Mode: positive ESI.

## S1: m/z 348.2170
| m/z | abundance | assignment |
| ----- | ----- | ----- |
| 211.1481 | 34.5 | C16H19+ loss of C4H11NO4 |
| 183.1171 | 32.1 | C14H15+ loss of C6H15NO4 |
| 179.0858 | 28.0 | C14H11+ loss of C6H19NO4 |
| 173.0961 | 19.6 | C12H13O+ loss of C8H17NO3 |
| 169.1012 | 100.0 | C13H13+ loss of C7H17NO4 |
| 167.0857 | 21.2 | C13H11+ loss of C7H19NO4 |
| 157.1013 | 18.1 | C12H13+ loss of C8H17NO4 |
| 155.0856 | 100.0 | C12H11+ loss of C8H19NO4 |
| 154.0778 | 15.6 | C12H10+• |
| 145.1013 | 19.8 | C11H13+ |
| 143.0857 | 36.2 | C11H11+ |
| 141.0700 | 92.7 | C11H9+ |
| 131.0856 | 40.0 | C10H11+ |
| 129.0700 | 53.8 | C10H9+ |
| 128.0621 | 18.5 | C10H8+• |
| 117.0702 | 47.1 | C9H9+ |
| 105.0703 | 23.7 | C8H9+ |
| 91.0548 | 50.6 | C7H7+ |
ID: The ion is C20H30NO4+. tR 6.1 min.

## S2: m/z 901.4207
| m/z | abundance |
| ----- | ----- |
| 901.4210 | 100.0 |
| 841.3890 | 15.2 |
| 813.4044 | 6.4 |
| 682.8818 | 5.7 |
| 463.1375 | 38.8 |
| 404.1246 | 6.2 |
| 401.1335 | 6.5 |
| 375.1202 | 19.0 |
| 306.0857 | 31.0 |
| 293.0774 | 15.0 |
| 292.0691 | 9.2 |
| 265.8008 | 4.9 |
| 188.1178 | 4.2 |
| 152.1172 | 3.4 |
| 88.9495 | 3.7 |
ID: Unknown. tR 5.9 min.

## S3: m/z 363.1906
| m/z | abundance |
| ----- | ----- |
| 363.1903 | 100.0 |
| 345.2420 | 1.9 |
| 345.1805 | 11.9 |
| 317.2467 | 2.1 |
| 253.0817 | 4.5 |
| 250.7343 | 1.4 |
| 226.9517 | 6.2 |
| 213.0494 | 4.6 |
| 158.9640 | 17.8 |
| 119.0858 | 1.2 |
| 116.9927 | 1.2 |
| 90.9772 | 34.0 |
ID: Unknown. tR 6.0 min.

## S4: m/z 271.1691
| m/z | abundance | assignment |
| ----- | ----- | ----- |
| 271.1691 | 100.0 | C18H23O2+ (precursor) |
| 229.1585 | 19.3 | C16H21O+ loss of C2H2O |
| 211.1481 | 52.6 | C16H19+ loss of C2H4O2 |
| 209.1326 | 10.5 | C16H17+ loss of C2H6O2 |
| 197.0962 | 19.9 | C14H13O+ loss of C4H10O |
| 183.1168 | 23.1 | C14H15+ loss of C4H8O2 |
| 179.0855 | 13.3 |  |
| 173.0960 | 10.8 | C12H13O+ loss of C6H10O |
| 169.1012 | 58.8 | C13H13+ loss of C5H10O2 |
| 167.0855 | 10.2 | C13H11+ loss of C5H12O2 |
| 157.1012 | 12.1 | C12H13+ loss of C6H10O2 |
| 155.0855 | 56.4 | C12H11+ loss of C6H12O2 |
| 143.0856 | 18.8 | C11H11+ loss of C7H12O2 |
| 141.0699 | 39.0 | C11H9+ loss of C7H14O2 |
| 131.0857 | 18.7 | C10H11+ loss of C8H12O2 |
| 129.0700 | 26.7 | C10H9+ loss of C8H14O2 |
| 117.0702 | 26.7 | C9H9+ loss of C9H14O2 |
| 91.0547 | 26.6 | C7H7+ loss of C11H16O2 |
ID: The ion is C18H23O2+. tR 6.1 min.

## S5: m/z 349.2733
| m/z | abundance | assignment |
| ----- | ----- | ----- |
| 349.2715 | 15.5 | C22H37O3+ (precursor) |
| 331.2630 | 100.0 | C22H35O2+ loss of H2O |
| 303.2680 | 19.9 |  |
| 203.1793 | 3.6 | C15H23+ loss of C7H14O3 |
| 191.1431 | 9.8 |  |
| 179.1430 | 4.5 |  |
| 175.1482 | 6.8 | C13H19+ loss of C9H18O3 |
| 149.0960 | 4.6 | C10H13O+ |
| 135.1165 | 5.1 | C10H15+ |
| 135.0806 | 3.8 | C9H11O+ |
| 133.1013 | 8.2 | C10H13+ |
| 121.1014 | 5.4 | C9H13+ |
| 119.0856 | 5.9 | C9H11+ |
| 107.0861 | 6.0 | C8H11+ |
| 95.0859 | 3.9 | C7H11+ |
| 93.0704 | 5.0 | C7H9+ |
| 83.0860 | 3.5 | C6H11+ |
| 81.0705 | 6.3 | C6H9+ |
ID: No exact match. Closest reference: FA 18:3 ([M+H-H2O]+ 261.2213), shifted by +88.0524 (+C4H8O2). Ion formula C22H37O3+. Treat the relationship as a lead only. tR 5.9 min.

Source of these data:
Organism or sample type: Stachytarpheta cayennensis
MS platform: Q Exactive
Material: plant
Extract: methanol-water (4:1)
Method: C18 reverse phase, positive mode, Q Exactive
Latitude and longitude as deposited: 21.64 N, 158.07 W
Study: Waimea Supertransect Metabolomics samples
